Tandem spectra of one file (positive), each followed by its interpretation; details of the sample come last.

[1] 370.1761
(84.081,100%) [C5H10N+], (202.122,51%) [C13H16NO+], (370.177,18%) [C20H24N3O4+ (precursor)], (106.029,9%) [C6H4NO+], (252.134,9%) [C12H18N3O3+], (189.103,5%) [C11H13N2O+], (91.054,5%) [C7H7+], (121.028,4%) [C7H5O2+], (234.125,4%), (216.113,4%), (124.039,3%), (130.086,2%)
Best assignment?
Likely formula C20H23N3O4 ([M+H]+, ion C20H24N3O4+). Confidence 0.98. Eluted at 3.0 min.
Structure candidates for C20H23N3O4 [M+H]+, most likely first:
0.20 O=C(Cc1ccccc1)NCCCCC(NC(=O)c1cccnc1)C(=O)O (in silico)
0.80 something else

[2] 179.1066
(179.107,100%) [C11H15O2+ (precursor)], (133.101,51%) [C10H13+ (CH2O2 lost)], (161.096,27%) [C11H13O+ (H2O lost)], (107.086,24%) [C8H11+ (C3H4O2 lost)], (147.044,14%), (119.086,13%) [C9H11+ (C2H4O2 lost)], (105.070,13%) [C8H9+ (C3H6O2 lost)], (93.070,12%) [C7H9+ (C4H6O2 lost)], (119.049,10%) [C8H7O+ (C3H8O lost)], (91.054,9%) [C7H7+ (C4H8O2 lost)], (137.096,7%) [C9H13O+ (C2H2O lost)], (151.112,7%) [C10H15O+ (CO lost)], (121.065,7%) [C8H9O+ (C3H6O lost)], (109.065,5%) [C7H9O+ (C4H6O lost)], (95.049,5%) [C6H7O+ (C5H8O lost)], (137.060,4%) [C8H9O2+ (C3H6 lost)], (133.065,4%) [C9H9O+ (C2H6O lost)], (151.075,4%) [C9H11O2+ (C2H4 lost)], (161.060,4%), (55.018,3%) [C3H3O+], (123.080,3%) [C8H11O+ (C3H4O lost)], (81.070,3%) [C6H9+ (C5H6O2 lost)]
Which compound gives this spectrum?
Ion formula C11H15O2+; adduct and structure open. Confidence 1.00. Eluted at 3.0 min.

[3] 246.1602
(246.160,100%) [C14H20N3O+ (precursor)], (95.060,44%) [C5H7N2+], (228.150,16%) [C14H18N3+ (H2O lost)], (152.107,15%) [C9H14NO+ (C5H6N2 lost)], (177.090,9%) [C9H11N3O+•], (126.099,6%), (98.104,6%), (190.115,5%), (97.101,4%) [C7H13+], (125.096,4%) [C8H13O+], (218.165,2%) [C13H20N3+ (CO lost)], (55.055,2%) [C4H7+], (164.107,2%) [C10H14NO+ (C4H6N2 lost)], (108.089,2%), (189.112,2%), (57.034,2%), (146.096,2%), (83.086,1%), (84.089,1%), (172.105,1%), (110.060,1%), (94.053,1%)
What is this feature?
Ion formula C14H20N3O+; adduct and structure open. Confidence 0.98. Eluted at 3.0 min.

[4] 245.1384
(125.096,100%) [C8H13O+], (97.101,93%) [C7H13+], (189.112,71%) [C9H17O4+ (C3H4O lost)], (245.138,49%) [C12H21O5+ (precursor)], (83.086,29%) [C6H11+], (55.055,24%) [C4H7+], (107.086,23%) [C8H11+], (57.034,17%) [C3H5O+], (171.101,16%) [C9H15O3+ (C3H6O2 lost)], (67.055,14%) [C5H7+], (135.080,9%) [C9H11O+], (81.070,9%) [C6H9+], (79.054,9%) [C6H7+], (153.091,8%) [C9H13O2+ (C3H8O3 lost)], (69.034,7%) [C4H5O+], (143.107,6%), (93.070,6%) [C7H9+], (69.070,5%) [C5H9+], (109.101,3%) [C8H13+], (111.080,3%) [C7H11O+], (83.049,3%), (55.018,2%)
Annotation?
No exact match. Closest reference: Diethyl 2-methyl-3-oxosuccinate, CCOC(=O)C(=O)C(C)C(=O)OCC ([M+H]+ 203.0914), shifted by +42.0470 (+C3H6). Ion C12H21O5+, neutral C12H20O5. The scaffold is a hypothesis. Eluted at 3.0 min.

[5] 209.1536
(151.112,100%) [C10H15O+ (C3H6O lost)], (123.080,83%) [C8H11O+ (C5H10O lost)], (209.154,59%) [C13H21O2+ (precursor)], (71.049,37%) [C4H7O+], (133.101,27%) [C10H13+ (C3H8O2 lost)], (191.143,26%) [C13H19O+ (H2O lost)], (99.044,21%) [C5H7O2+], (149.133,19%) [C11H17+ (C2H4O2 lost)], (121.101,18%) [C9H13+ (C4H8O2 lost)], (173.133,17%) [C13H17+ (2 H2O lost)], (107.086,17%) [C8H11+], (109.101,14%) [C8H13+], (99.080,14%) [C6H11O+], (95.086,13%) [C7H11+], (93.070,13%) [C7H9+], (167.143,13%) [C11H19O+ (C2H2O lost)], (69.034,12%) [C4H5O+], (109.065,11%) [C7H9O+], (81.070,10%) [C6H9+], (85.065,10%) [C5H9O+], (119.086,9%) [C9H11+ (C4H10O2 lost)], (105.070,9%) [C8H9+]
Which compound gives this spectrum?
Likely formula C13H20O2 ([M+H]+, ion C13H21O2+). Confidence 0.80. Eluted at 3.0 min.
Structure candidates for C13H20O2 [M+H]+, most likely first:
0.19 CC(=O)C=CC12OC1(C)CCCC2(C)C
0.09 3,5,5-trimethyl-4-(3-oxobutyl)cyclohex-2-en-1-one, CC(=O)CCC1C(C)=CC(=O)CC1(C)C
0.72 something else

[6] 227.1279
(227.128,100%) [C12H19O4+ (precursor)], (125.096,66%) [C8H13O+], (97.101,48%) [C7H13+], (189.112,31%) [C9H17O4+ (C3H2 lost)], (109.101,19%) [C8H13+], (67.055,18%) [C5H7+], (107.086,16%) [C8H11+], (55.055,15%) [C4H7+], (151.112,12%) [C10H15O+ (C2H4O3 lost)], (83.086,11%) [C6H11+], (79.054,10%) [C6H7+], (171.102,8%) [C9H15O3+ (C3H4O lost)], (81.070,8%) [C6H9+], (135.080,8%) [C9H11O+ (C3H8O3 lost)], (93.070,7%) [C7H9+], (69.034,7%) [C4H5O+], (209.153,6%), (123.080,6%) [C8H11O+], (153.091,5%) [C9H13O2+ (C3H6O2 lost)], (99.080,4%) [C6H11O+], (71.049,4%) [C4H7O+], (127.112,4%) [C8H15O+]
What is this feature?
Ion formula C12H19O4+; adduct and structure open. Confidence 1.00. Eluted at 3.0 min.

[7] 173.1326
(173.133,100%) [C13H17+ (precursor)], (131.086,52%) [C10H11+ (C3H6 lost)], (145.101,17%) [C11H13+ (C2H4 lost)], (158.109,15%) [C12H14+•], (119.086,5%) [C9H11+ (C4H6 lost)], (105.070,4%) [C8H9+ (C5H8 lost)], (143.086,3%) [C11H11+ (C2H6 lost)], (144.093,3%), (117.070,2%) [C9H9+ (C4H8 lost)], (91.054,2%), (171.117,2%), (81.070,2%), (129.070,2%)
What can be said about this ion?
Ion formula C13H17+; adduct and structure open. Confidence 1.00. Eluted at 3.1 min.

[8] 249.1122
(249.112,100%) [C14H17O4+ (precursor)], (159.080,28%) [C11H11O+ (C3H6O3 lost)], (187.075,22%) [C12H11O2+ (C2H6O2 lost)], (131.086,14%) [C10H11+], (189.091,13%) [C12H13O2+ (C2H4O2 lost)], (204.078,11%) [C12H12O3+•], (129.070,10%) [C10H9+], (231.102,9%) [C14H15O3+ (H2O lost)], (161.096,8%) [C11H13O+ (C3H4O3 lost)], (157.065,7%) [C11H9O+ (C3H8O3 lost)], (171.080,6%) [C12H11O+ (C2H6O3 lost)], (143.085,4%) [C11H11+], (216.078,4%) [C13H12O3+•], (170.073,4%) [C12H10O+•], (221.117,4%) [C13H17O3+ (CO lost)], (199.075,4%) [C13H11O2+ (CH6O2 lost)], (173.060,3%) [C11H9O2+ (C3H8O2 lost)], (145.065,3%) [C10H9O+], (203.070,3%) [C12H11O3+ (C2H6O lost)], (141.070,3%) [C11H9+], (128.062,3%) [C10H8+•], (144.057,3%)
Which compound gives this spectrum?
Ion formula C14H17O4+; adduct and structure open. Confidence 1.00. Eluted at 3.0 min.

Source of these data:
Source given for the study: environmental samples
MS platform: Q Exactive
Study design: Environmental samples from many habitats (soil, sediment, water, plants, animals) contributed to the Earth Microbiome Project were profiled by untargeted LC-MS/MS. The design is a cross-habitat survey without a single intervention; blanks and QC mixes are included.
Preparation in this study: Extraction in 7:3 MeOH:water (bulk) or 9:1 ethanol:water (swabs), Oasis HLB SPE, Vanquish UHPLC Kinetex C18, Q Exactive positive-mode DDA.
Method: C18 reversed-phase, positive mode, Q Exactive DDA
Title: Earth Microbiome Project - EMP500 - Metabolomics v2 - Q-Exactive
